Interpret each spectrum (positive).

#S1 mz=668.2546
85.0288 <112> (C4H5O2+)
105.0185 <56> (C3H5O4+)
109.0289 <53> (C6H5O2+)
127.0389 <126> (C6H7O3+)
137.0594 <49> (C8H9O2+)
145.0495 <55> (C6H9O4+)
161.0597 <238> (C10H9O2+)
163.0755 <76> (C10H11O2+)
175.0755 <95> (C11H11O2+)
219.1014 <39>
231.0505 <39>
299.1276 <44> (C18H19O4+)
311.1274 <440> (C19H19O4+)
323.1265 <41> (C20H19O4+)
325.1416 <54>
335.1271 <53> (C21H19O4+)
343.1537 <1000> (C20H23O5+)
367.1529 <82> (C22H23O5+)
385.1642 <44> (C22H25O6+)
409.1641 <44> (C24H25O6+)
433.1649 <36>
451.1758 <46>
-> Likely formula C31H38O15 ([M+NH4]+, ion C31H42NO15+). (p = 0.96). tR 340 s.

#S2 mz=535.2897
69.0341 <45> (C4H5O+)
85.0289 <159> (C4H5O2+)
105.0185 <82> (C3H5O4+)
109.0287 <109> (C6H5O2+)
109.1014 <105> (C8H13+)
123.1169 <215> (C9H15+)
127.0390 <304> (C6H7O3+)
133.1010 <64> (C10H13+)
145.0494 <107> (C6H9O4+)
159.0287 <105> (C6H7O5+)
161.1322 <103> (C12H17+)
175.1479 <111> (C13H19+)
231.0497 <54> (C9H11O7+)
269.2260 <1000> (C20H29+)
271.2416 <154> (C20H31+)
287.2367 <260> (C20H31O+)
299.2361 <48> (C21H31O+)
315.2317 <120> (C21H31O2+)
395.2582 <44> (C26H35O3+ (C3H8O6 lost))
431.2780 <65> (C26H39O5+ (C3H4O4 lost))
517.2786 <73> (C29H41O8+ (H2O lost))
535.2901 <50> (C29H43O9+ (precursor))
-> Ion formula C29H43O9+; adduct and structure open. (p = 0.99). tR 400 s.

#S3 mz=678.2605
97.0288 <805> (C5H5O2+)
181.0493 <1000> (C9H9O4+)
211.0598 <783> (C10H11O5+)
221.0801 <61> (C12H13O4+)
233.0791 <36>
249.0760 <97> (C13H13O5+)
277.0706 <454> (C14H13O6+)
295.0808 <115> (C14H15O7+)
313.0911 <94> (C14H17O8+)
334.8040 <46>
334.8434 <59>
383.0729 <28>
439.4325 <25>
448.2278 <27>
561.1465 <60> (C23H29O16+ (C6H15NO lost))
-> Likely formula C29H40O17 ([M+NH4]+, ion C29H44NO17+). Likely class: Tannins. (p = 0.96). tR 341 s.

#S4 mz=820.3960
85.0289 <167> (C4H5O2+)
95.0857 <175> (C7H11+)
105.0186 <175> (C3H5O4+)
109.0289 <129> (C6H5O2+)
109.1014 <140> (C8H13+)
127.0390 <336> (C6H7O3+)
135.1165 <98> (C10H15+)
145.0494 <186> (C6H9O4+)
147.1166 <164> (C11H15+)
149.1325 <132> (C11H17+)
161.1322 <163> (C12H17+)
163.1479 <168> (C12H19+)
175.1480 <157> (C13H19+)
189.1633 <280> (C14H21+)
201.1635 <131> (C15H21+)
207.1738 <130> (C14H23O+)
215.1794 <290> (C16H23+)
231.0497 <171> (C9H11O7+)
271.2414 <1000> (C20H31+)
289.2520 <203> (C20H33O+)
334.8515 <122>
334.8919 <95>
-> Likely formula C38H58O18 ([M+NH4]+, ion C38H62NO18+). (p = 0.96). tR 369 s.

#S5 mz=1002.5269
82.9199 <76>
85.0289 <254> (C4H5O2+)
97.0287 <86> (C5H5O2+)
105.0184 <170> (C3H5O4+)
109.0285 <152> (C6H5O2+)
109.1016 <110> (C8H13+)
121.1009 <99> (C9H13+)
127.0389 <255> (C6H7O3+)
145.0490 <137> (C6H9O4+)
157.1214 <102>
187.1484 <91> (C14H19+)
189.1633 <107> (C14H21+)
231.0500 <122> (C9H11O7+)
249.0578 <82>
295.2413 <154> (C22H31+)
323.2722 <103> (C24H35+)
334.8366 <148>
334.8714 <134>
407.3690 <121> (C30H47+)
417.3516 <151> (C31H45+)
435.3613 <429> (C31H47O+)
453.3716 <1000> (C31H49O2+)
-> Likely formula C49H76O20 ([M+NH4]+, ion C49H80NO20+). (p = 0.96). tR 354 s.

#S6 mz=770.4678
85.0288 <468> (C4H5O2+)
97.0288 <157> (C5H5O2+)
105.0184 <356> (C3H5O4+)
109.0287 <228> (C6H5O2+)
109.1014 <219> (C8H13+)
121.1014 <156> (C9H13+)
127.0392 <587> (C6H7O3+)
145.0496 <274> (C6H9O4+)
157.1224 <190> (C9H17O2+)
159.0287 <158> (C6H7O5+)
161.1321 <155> (C12H17+)
177.1639 <161> (C13H21+)
185.1324 <194> (C14H17+)
201.1631 <134> (C15H21+)
231.0502 <262> (C9H11O7+)
357.2768 <138>
393.3130 <203>
411.3256 <420> (C28H43O2+)
423.3641 <137> (C30H47O+)
433.3468 <344>
451.3568 <1000> (C31H47O2+)
469.3662 <565> (C31H49O3+)
-> Likely formula C40H64O13 ([M+NH4]+, ion C40H68NO13+). (p = 0.95). tR 382 s.

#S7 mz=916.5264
85.0289 <350> (C4H5O2+)
97.0288 <105> (C5H5O2+)
105.0185 <280> (C3H5O4+)
109.0287 <170> (C6H5O2+)
109.1014 <107> (C8H13+)
121.1007 <86> (C9H13+)
123.1169 <98> (C9H15+)
127.0391 <466> (C6H7O3+)
145.0496 <253> (C6H9O4+)
157.1226 <120> (C9H17O2+)
159.0289 <134> (C6H7O5+)
175.1479 <88> (C13H19+)
187.1481 <126> (C14H19+)
189.1630 <89> (C14H21+)
229.1944 <80> (C17H25+)
231.0497 <170> (C9H11O7+)
241.1949 <88> (C18H25+)
295.2408 <110> (C22H31+)
407.3676 <105> (C30H47+)
417.3522 <115> (C31H45+)
435.3622 <473> (C31H47O+)
453.3726 <1000> (C31H49O2+)
-> Likely formula C46H74O17 ([M+NH4]+, ion C46H78NO17+). (p = 0.99). tR 344 s.

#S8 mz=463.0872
287.0547 <1000> (C15H11O6+ (C6H8O6 lost))
463.0869 <528> (C21H19O12+ (precursor))
-> Ion formula C21H19O12+; adduct and structure open. Likely class: Flavonoids. (p = 0.92). tR 346 s.
Structure candidates, most likely first: 0.30 Scutellarein-7-glucuronide, O=C(O)C1OC(Oc2cc3oc(-c4ccc(O)cc4)cc(=O)c3c(O)c2O)C(O)C(O)C1O as [M+H]+; 0.10 O=C(O)C1OC(Oc2cc3c(O)cc(O)cc3[o+]c2-c2ccc(O)c(O)c2)C(O)C(O)C1O as [M]+; 0.07 O=C(O)C1OC(Oc2c(-c3ccc(O)c(O)c3)oc3cccc(O)c3c2=O)C(O)C(O)C1O as [M+H]+; 0.07 O=C(O)C1OC(Oc2cc(O)c3c(=O)cc(-c4cccc(O)c4O)oc3c2)C(O)C(O)C1O as [M+H]+; 0.07 Luteolin 7-glucuronide, O=C(O)C1OC(Oc2cc(O)c3c(=O)cc(-c4ccc(O)c(O)c4)oc3c2)C(O)C(O)C1O as [M+H]+; 0.39 something else

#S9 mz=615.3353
245.0629 <138> (C8H14NaO7+)
289.0527 <596> (C9H14NaO9+)
349.2710 <123> (C20H38NaO3+)
367.2816 <148> (C20H40NaO4+)
435.3645 <12>
529.3367 <44>
553.3342 <63> (C28H50NaO9+ (CH2O3 lost))
571.3452 <245> (C28H52NaO10+ (CO2 lost))
597.3237 <155> (C29H50NaO11+ (H2O lost))
615.3346 <1000> (C29H52NaO12+ (precursor))
-> Likely formula C29H52O12 ([M+Na]+, ion C29H52NaO12+). (p = 0.92). tR 343 s.

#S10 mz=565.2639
69.0342 <30>
85.0289 <101> (C4H5O2+)
105.0186 <68> (C3H5O4+)
109.0288 <98> (C6H5O2+)
109.1013 <47> (C8H13+)
123.1171 <78> (C9H15+)
127.0390 <168> (C6H7O3+)
135.1169 <37>
145.0493 <64> (C6H9O4+)
159.0287 <65> (C6H7O5+)
189.0910 <154> (C12H13O2+)
201.0907 <49> (C13H13O2+)
203.1063 <132> (C13H15O2+)
215.1068 <74> (C14H15O2+)
229.1220 <35>
231.0506 <57> (C9H11O7+)
243.1382 <79> (C16H19O2+)
253.1947 <65> (C19H25+)
271.2056 <34>
299.2003 <1000> (C20H27O2+)
317.2109 <312> (C20H29O3+)
565.2633 <49> (C29H41O11+ (precursor))
-> Likely formula C29H40O11 ([M+H]+, ion C29H41O11+). Likely class: Prenol lipids. (p = 0.98). tR 381 s.

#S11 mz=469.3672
95.0859 <224> (C7H11+)
107.0854 <125> (C8H11+)
109.1013 <246> (C8H13+)
121.1012 <170> (C9H13+)
123.1170 <257> (C9H15+)
133.1013 <130> (C10H13+)
139.1116 <125> (C9H15O+)
147.1169 <191> (C11H15+)
155.1071 <163> (C9H15O2+)
157.1223 <311> (C9H17O2+)
161.1329 <196> (C12H17+)
173.1322 <124> (C13H17+)
175.1481 <118> (C13H19+)
177.1636 <145> (C13H21+)
185.1324 <140> (C14H17+)
187.1479 <144> (C14H19+)
193.1582 <127> (C13H21O+)
411.3250 <268> (C28H43O2+ (C3H6O lost))
421.3472 <120> (C30H45O+ (CH4O2 lost))
433.3493 <168>
451.3566 <827> (C31H47O2+ (H2O lost))
469.3679 <1000> (C31H49O3+ (precursor))
-> Ion formula C31H49O3+; adduct and structure open. (p = 1.00) Co-elutes with S6, which gives this ion as a fragment: possibly formed in the source. tR 382 s.

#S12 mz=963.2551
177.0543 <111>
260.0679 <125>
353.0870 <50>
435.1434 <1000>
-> No confident match or formula. tR 364 s.

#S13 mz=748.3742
85.0289 <491> (C4H5O2+)
87.0082 <117> (C3H3O3+)
95.0860 <218> (C7H11+)
97.0287 <214> (C5H5O2+)
105.0186 <796> (C3H5O4+)
109.0287 <299> (C6H5O2+)
109.1013 <342> (C8H13+)
121.1013 <169> (C9H13+)
127.0391 <1000> (C6H7O3+)
145.0495 <535> (C6H9O4+)
161.1316 <105>
203.1788 <149> (C15H23+)
213.0391 <159> (C9H9O6+)
231.0498 <493> (C9H11O7+)
249.0609 <168> (C9H13O8+)
257.2262 <358> (C19H29+)
273.2209 <177> (C19H29O+)
275.2370 <280> (C19H31O+)
285.2210 <386> (C20H29O+)
303.2316 <610> (C20H31O2+)
533.2759 <183>
551.2853 <508> (C29H43O10+ (C6H15NO6 lost))
-> Likely formula C35H54O16 ([M+NH4]+, ion C35H58NO16+). (p = 0.93). tR 353 s.

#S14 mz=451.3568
95.0860 <118> (C7H11+)
107.0857 <78> (C8H11+)
109.1013 <127> (C8H13+)
111.0805 <57> (C7H11O+)
121.1012 <98> (C9H13+)
123.1169 <149> (C9H15+)
135.1169 <55> (C10H15+)
139.1118 <56> (C9H15O+)
147.1169 <66> (C11H15+)
159.1169 <64> (C12H15+)
161.1325 <91> (C12H17+)
175.1488 <105> (C13H19+)
185.1327 <66> (C14H17+)
187.1481 <94> (C14H19+)
189.1638 <76> (C14H21+)
199.1476 <71> (C15H19+)
201.1637 <59> (C15H21+)
227.1797 <58> (C17H23+)
311.2363 <82> (C22H31O+ (C9H16O lost))
393.3146 <62> (C28H41O+ (C3H6O lost))
433.3456 <374> (C31H45O+ (H2O lost))
451.3571 <1000> (C31H47O2+ (precursor))
-> Ion formula C31H47O2+; adduct and structure open. (p = 1.00) May be an in-source fragment of S11. tR 382 s.

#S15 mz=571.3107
81.0703 <110> (C6H9+)
83.0860 <173> (C6H11+)
85.0288 <159> (C4H5O2+)
93.0702 <123> (C7H9+)
95.0859 <170> (C7H11+)
97.1015 <210> (C7H13+)
105.0183 <105> (C3H5O4+)
109.1013 <208> (C8H13+)
111.1172 <117> (C8H15+)
121.1011 <154> (C9H13+)
127.0389 <167> (C6H7O3+)
135.1169 <212> (C10H15+)
147.1165 <120> (C11H15+)
149.1326 <124> (C11H17+)
159.1167 <108> (C12H15+)
257.2261 <199> (C19H29+)
269.2259 <357> (C20H29+)
275.2367 <437> (C19H31O+)
287.2365 <620> (C20H31O+)
293.2469 <245> (C19H33O2+)
305.2472 <1000> (C20H33O2+)
323.2577 <879> (C20H35O3+)
-> Ion formula C29H47O11+; adduct and structure open. (p = 0.98). tR 400 s.

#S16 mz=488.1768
55.0186 <32>
69.0342 <75> (C4H5O+)
71.0498 <32>
81.0339 <50> (C5H5O+)
85.0289 <621> (C4H5O2+)
87.0081 <101> (C3H3O3+)
97.0288 <433> (C5H5O2+)
99.0445 <100> (C5H7O2+)
105.0185 <744> (C3H5O4+)
109.0286 <206> (C6H5O2+)
127.0391 <1000> (C6H7O3+)
139.0389 <64> (C7H7O3+)
145.0495 <767> (C6H9O4+)
147.0293 <44> (C5H7O5+)
159.0287 <199> (C6H7O5+)
193.0860 <42> (C11H13O3+)
229.1078 <33>
231.0500 <295> (C9H11O7+)
249.0604 <101> (C9H13O8+)
315.1069 <39>
334.8465 <76>
334.8835 <41>
-> Likely formula C21H26O12 ([M+NH4]+, ion C21H30NO12+). (p = 0.97). tR 353 s.

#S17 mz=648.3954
85.0289 <174>
95.0859 <146>
109.1013 <175> (C8H13+)
121.1013 <66> (C9H13+)
123.1168 <106> (C9H15+)
127.0394 <77>
133.1013 <67>
145.0495 <241> (C6H9O4+)
147.1168 <122> (C11H15+)
149.1328 <115> (C11H17+)
161.1325 <145> (C12H17+)
163.0600 <84> (C6H11O5+)
163.1481 <214> (C12H19+)
175.1483 <133> (C13H19+)
177.1638 <101> (C13H21+)
179.1427 <185>
189.1635 <221> (C14H21+)
201.1633 <75> (C15H21+)
207.1742 <205>
215.1792 <188> (C16H23+)
271.2417 <1000> (C20H31+)
289.2522 <771> (C20H33O+)
-> Formula C32H54O12, ion [M+NH4]+. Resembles Lyciumoside I (C=CC(C)(CCC=C(C)CCC=C(C)CCC=C(C)COC1OC(CO)C(O)C(O)C1O)OC1OC(CO)C(O)C(O)C1O) but not peak for peak; possibly an isomer. (Lipids and lipid-like molecules / Prenol lipids). tR 349 s.

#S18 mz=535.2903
85.0289 <475> (C4H5O2+)
95.0858 <153> (C7H11+)
97.0288 <153> (C5H5O2+)
105.0185 <263> (C3H5O4+)
109.0287 <293> (C6H5O2+)
109.1014 <152> (C8H13+)
127.0391 <841> (C6H7O3+)
133.1014 <135> (C10H13+)
145.0495 <294> (C6H9O4+)
147.1167 <224> (C11H15+)
149.1326 <119> (C11H17+)
159.0286 <290> (C6H7O5+)
159.1168 <129> (C12H15+)
161.1323 <240> (C12H17+)
173.1319 <125> (C13H17+)
175.1478 <172> (C13H19+)
213.1641 <180> (C16H21+)
231.0500 <198> (C9H11O7+)
267.2103 <208> (C20H27+)
269.2261 <1000> (C20H29+)
287.2365 <750> (C20H31O+)
535.2909 <192> (C29H43O9+ (precursor))
-> Ion formula C29H43O9+; adduct and structure open. Likely class: Prenol lipids. (p = 0.93). tR 363 s.

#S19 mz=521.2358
101.9218 <16>
203.0524 <125> (C6H12NaO6+)
341.1722 <476> (C19H26NaO4+ (C6H12O6 lost))
359.1824 <33> (C19H28NaO5+ (C6H10O5 lost))
521.2351 <1000> (C25H38NaO10+ (precursor))
-> Ion formula C25H38NaO10+; adduct and structure open. (p = 0.93). tR 358 s.

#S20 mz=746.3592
59.0628 <34>
76.0110 <37>
85.0288 <304> (C4H5O2+)
87.0081 <49> (C3H3O3+)
95.8545 <43>
97.0286 <81> (C5H5O2+)
99.0444 <52> (C5H7O2+)
105.0185 <321> (C3H5O4+)
109.0286 <137> (C6H5O2+)
127.0390 <363> (C6H7O3+)
145.0493 <256> (C6H9O4+)
159.0287 <57> (C6H7O5+)
165.0913 <271> (C10H13O2+)
191.1064 <46> (C12H15O2+)
205.1220 <650> (C13H17O2+)
217.1221 <86> (C14H17O2+)
229.2012 <42>
231.0499 <166> (C9H11O7+)
293.3170 <57>
301.2160 <1000> (C20H29O2+)
494.2562 <43>
674.0002 <72>
-> Likely formula C35H52O16 ([M+NH4]+, ion C35H56NO16+). (p = 0.99). tR 365 s.

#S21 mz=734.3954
85.0290 <137> (C4H5O2+)
95.0858 <147> (C7H11+)
105.0185 <304> (C3H5O4+)
109.1014 <158> (C8H13+)
123.1172 <90> (C9H15+)
127.0390 <248> (C6H7O3+)
135.1165 <105> (C10H15+)
145.0496 <144> (C6H9O4+)
147.1166 <203> (C11H15+)
149.1324 <165> (C11H17+)
161.1323 <185> (C12H17+)
163.1479 <237> (C12H19+)
175.1479 <194> (C13H19+)
179.1432 <111> (C12H19O+)
187.1476 <101> (C14H19+)
189.1639 <265> (C14H21+)
207.1741 <188> (C14H23O+)
215.1794 <326> (C16H23+)
231.0501 <166> (C9H11O7+)
249.0603 <139> (C9H13O8+)
271.2417 <1000> (C20H31+)
289.2523 <534> (C20H33O+)
-> Likely formula C35H56O15 ([M+NH4]+, ion C35H60NO15+). (p = 0.99). tR 360 s.

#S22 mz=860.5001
95.0860 <85> (C7H11+)
121.1012 <103> (C9H13+)
123.1170 <116> (C9H15+)
155.1076 <76> (C9H15O2+)
157.1218 <93> (C9H17O2+)
159.1177 <71> (C12H15+)
175.1499 <78>
177.1639 <151> (C13H21+)
193.1588 <76> (C13H21O+)
259.1697 <72> (C17H23O2+)
277.1779 <81>
343.2258 <88> (C22H31O3+)
353.2439 <64>
371.2580 <158> (C24H35O3+)
425.3051 <150> (C28H41O3+)
437.3413 <254> (C30H45O2+)
447.3256 <164> (C31H43O2+)
455.3536 <201> (C30H47O3+)
465.3357 <694> (C31H45O3+)
483.3463 <1000> (C31H47O4+)
501.3555 <211> (C31H49O5+)
747.5617 <131>
-> Likely formula C43H70O16 ([M+NH4]+, ion C43H74NO16+). (p = 0.98). tR 345 s.

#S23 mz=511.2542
69.0341 <68> (C4H5O+)
85.0289 <285> (C4H5O2+)
97.0288 <100> (C5H5O2+)
99.0445 <66> (C5H7O2+)
105.0186 <196> (C3H5O4+)
109.0284 <207> (C6H5O2+)
109.0653 <43> (C7H9O+)
123.0806 <77> (C8H11O+)
127.0391 <499> (C6H7O3+)
135.0797 <45> (C9H11O+)
135.1163 <72> (C10H15+)
145.0497 <173> (C6H9O4+)
147.0285 <51> (C5H7O5+)
149.0961 <69> (C10H13O+)
159.0286 <117> (C6H7O5+)
213.0400 <45> (C9H9O6+)
215.1787 <54> (C16H23+)
227.1797 <116> (C17H23+)
231.0498 <215> (C9H11O7+)
243.1744 <81> (C17H23O+)
245.1893 <320> (C17H25O+)
263.2006 <1000> (C17H27O2+)
-> Ion formula C26H39O10+; adduct and structure open. (p = 0.96). tR 356 s.

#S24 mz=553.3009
85.0289 <311> (C4H5O2+)
95.0859 <135> (C7H11+)
105.0186 <178> (C3H5O4+)
109.0286 <150> (C6H5O2+)
109.1014 <168> (C8H13+)
121.1012 <98> (C9H13+)
123.1169 <115> (C9H15+)
127.0391 <397> (C6H7O3+)
135.1168 <165> (C10H15+)
145.0492 <208> (C6H9O4+)
147.1167 <182> (C11H15+)
149.1329 <121> (C11H17+)
159.0291 <142> (C6H7O5+)
159.1163 <98> (C12H15+)
161.1323 <146> (C12H17+)
163.1481 <109> (C12H19+)
231.0495 <121> (C9H11O7+)
257.2249 <124>
269.2264 <506> (C20H29+)
275.2363 <247> (C19H31O+)
287.2368 <1000> (C20H31O+)
305.2472 <973> (C20H33O2+)
-> Likely formula C29H44O10 ([M+H]+, ion C29H45O10+). Likely class: Prenol lipids. (p = 0.97). tR 363 s.

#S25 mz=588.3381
81.0705 <100> (C6H9+)
85.0290 <281> (C4H5O2+)
95.0860 <157> (C7H11+)
105.0184 <195> (C3H5O4+)
109.1015 <130> (C8H13+)
123.1169 <132> (C9H15+)
127.0391 <398> (C6H7O3+)
133.1011 <112> (C10H13+)
135.1168 <104> (C10H15+)
145.0496 <175> (C6H9O4+)
147.1170 <133> (C11H15+)
149.1327 <144> (C11H17+)
161.1321 <167> (C12H17+)
175.1476 <128> (C13H19+)
189.1633 <109> (C14H21+)
199.1469 <103>
213.1642 <137> (C16H21+)
231.0491 <106> (C9H11O7+)
257.2278 <107> (C19H29+)
269.2260 <1000> (C20H29+)
287.2372 <730> (C20H31O+)
305.2479 <243> (C20H33O2+)
-> Likely formula C29H46O11 ([M+NH4]+, ion C29H50NO11+). Likely class: Prenol lipids. (p = 0.97). tR 363 s.

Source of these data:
Organism: Satureja montana
Mass spectrometer: Orbitrap Fusion
Material: leaf
Setting: botanical garden, adult live plants
Title: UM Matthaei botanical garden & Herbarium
Keywords: Plant peptides
MassIVE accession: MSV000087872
